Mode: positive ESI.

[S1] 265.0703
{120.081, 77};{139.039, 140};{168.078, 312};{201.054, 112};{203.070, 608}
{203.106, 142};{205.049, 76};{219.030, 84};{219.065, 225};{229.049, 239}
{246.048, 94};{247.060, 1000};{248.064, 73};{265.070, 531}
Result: Likely formula C13H12O6 ([M+H]+, ion C13H13O6+). Eluted at 2.5 min.
Peaks:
- 139.039 C7H7O3+ (C6H6O3 lost)
- 201.054 C12H9O3+ (CH2O2 + H2O lost)
- 203.070 C12H11O3+ (CH2O3 lost)
- 205.049 C11H9O4+ (C2H4O2 lost)
- 219.065 C12H11O4+ (CH2O2 lost)
- 229.049 C13H9O4+ (2 H2O lost)
- 247.060 C13H11O5+ (H2O lost)
- 265.070 C13H13O6+ precursor

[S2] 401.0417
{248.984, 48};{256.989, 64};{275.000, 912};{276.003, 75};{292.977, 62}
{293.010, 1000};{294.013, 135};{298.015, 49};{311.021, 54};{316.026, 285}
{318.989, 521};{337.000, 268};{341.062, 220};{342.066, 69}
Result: No annotation. Eluted at 2.5 min.

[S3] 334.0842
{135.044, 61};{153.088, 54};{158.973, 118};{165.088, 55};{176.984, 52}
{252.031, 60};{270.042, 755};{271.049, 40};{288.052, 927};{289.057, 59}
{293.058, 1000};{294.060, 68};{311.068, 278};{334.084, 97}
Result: No confident match or formula. Eluted at 2.5 min.

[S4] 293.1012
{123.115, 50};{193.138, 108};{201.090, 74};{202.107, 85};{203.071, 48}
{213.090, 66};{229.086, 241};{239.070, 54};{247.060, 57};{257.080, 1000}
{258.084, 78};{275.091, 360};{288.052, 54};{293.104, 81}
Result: [M+H]+ of C15H16O6. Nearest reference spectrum Altenuene, COc1cc(O)c2c(c1)C1=CC(O)C(O)CC1(C)OC2=O; the fit is partial, so an isomer is as likely. Eluted at 2.5 min.
Peaks:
- 201.090 C13H13O2+ (C2H4O4 lost)
- 213.090 C14H13O2+ (CH4O4 lost)
- 229.086 C14H13O3+ (CH2O2 + H2O lost)
- 239.070 C15H11O3+ (3 H2O lost)
- 257.080 C15H13O4+ (2 H2O lost)
- 275.091 C15H15O5+ (H2O lost)
- 293.104 C15H17O6+ precursor

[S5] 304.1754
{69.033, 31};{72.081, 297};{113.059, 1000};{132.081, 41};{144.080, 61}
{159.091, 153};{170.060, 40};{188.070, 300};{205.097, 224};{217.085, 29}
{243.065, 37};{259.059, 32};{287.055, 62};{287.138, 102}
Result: Ion formula C14H26NO6+; adduct and structure open. Eluted at 2.6 min.
Peaks:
- 113.059 C6H9O2+ (C8H17NO4 lost)
- 188.070 C11H10NO2+ (C3H16O4 lost)

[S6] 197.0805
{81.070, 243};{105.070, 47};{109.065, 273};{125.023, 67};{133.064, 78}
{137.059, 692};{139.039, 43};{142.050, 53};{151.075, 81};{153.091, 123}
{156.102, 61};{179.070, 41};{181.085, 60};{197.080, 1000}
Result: Likely formula C10H12O4 ([M+H]+, ion C10H13O4+). Eluted at 2.6 min.
Peaks:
- 81.070 C6H9+ (C4H4O4 lost)
- 105.070 C8H9+ (C2H4O4 lost)
- 109.065 C7H9O+ (C3H4O3 lost)
- 125.023 C6H5O3+ (C4H8O lost)
- 133.064 C9H9O+ (CH2O2 + H2O lost)
- 137.059 C8H9O2+ (C2H4O2 lost)
- 139.039 C7H7O3+ (C3H6O lost)
- 151.075 C9H11O2+ (CH2O2 lost)
- 153.091 C9H13O2+ (CO2 lost)
- 179.070 C10H11O3+ (H2O lost)
- 197.080 C10H13O4+ precursor

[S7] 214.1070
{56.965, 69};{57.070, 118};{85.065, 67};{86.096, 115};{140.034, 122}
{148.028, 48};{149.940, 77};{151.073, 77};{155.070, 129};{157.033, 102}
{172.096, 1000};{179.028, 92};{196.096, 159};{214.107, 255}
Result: Ion formula C10H16NO4+; adduct and structure open. Eluted at 2.7 min.
Peaks:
- 57.070 C4H9+ (C6H7NO4 lost)
- 85.065 C5H9O+ (C5H7NO3 lost)
- 86.096 C5H12N+ (C5H4O4 lost)
- 140.034 C6H6NO3+ (C4H10O lost)
- 155.070 C8H11O3+ (C2H5NO lost)
- 172.096 C8H14NO3+ (C2H2O lost)
- 196.096 C10H14NO3+ (H2O lost)
- 214.107 C10H16NO4+ precursor

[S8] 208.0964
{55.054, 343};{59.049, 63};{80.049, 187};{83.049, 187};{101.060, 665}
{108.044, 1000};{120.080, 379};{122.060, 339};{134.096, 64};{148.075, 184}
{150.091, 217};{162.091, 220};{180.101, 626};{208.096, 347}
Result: Ion formula C11H14NO3+; adduct and structure open. Eluted at 2.7 min.
Peaks:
- 55.054 C4H7+ (C7H7NO3 lost)
- 59.049 C3H7O+ (C8H7NO2 lost)
- 80.049 C5H6N+ (C6H8O3 lost)
- 83.049 C5H7O+ (C6H7NO2 lost)
- 101.060 C5H9O2+ (C6H5NO lost)
- 108.044 C6H6NO+ (C5H8O2 lost)
- 120.080 C8H10N+ (C3H4O3 lost)
- 122.060 C7H8NO+ (C4H6O2 lost)
- 134.096 C9H12N+ (C2H2O3 lost)
- 148.075 C9H10NO+ (C2H4O2 lost)
- 150.091 C9H12NO+ (C2H2O2 lost)
- 162.091 C10H12NO+ (CH2O2 lost)
- 180.101 C10H14NO2+ (CO lost)
- 208.096 C11H14NO3+ precursor

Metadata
Species: Alternaria
Mass spectrometer: Q Exactive
Preparation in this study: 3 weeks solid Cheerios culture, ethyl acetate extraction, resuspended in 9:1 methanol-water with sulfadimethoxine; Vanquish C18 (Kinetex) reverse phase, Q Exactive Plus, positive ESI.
Time: 3 weeks
Extract: ethyl acetate
Method: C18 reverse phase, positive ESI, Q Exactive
Material: fungal culture extract
Study: Chemical and Genetic Fungal Diversity
Accession: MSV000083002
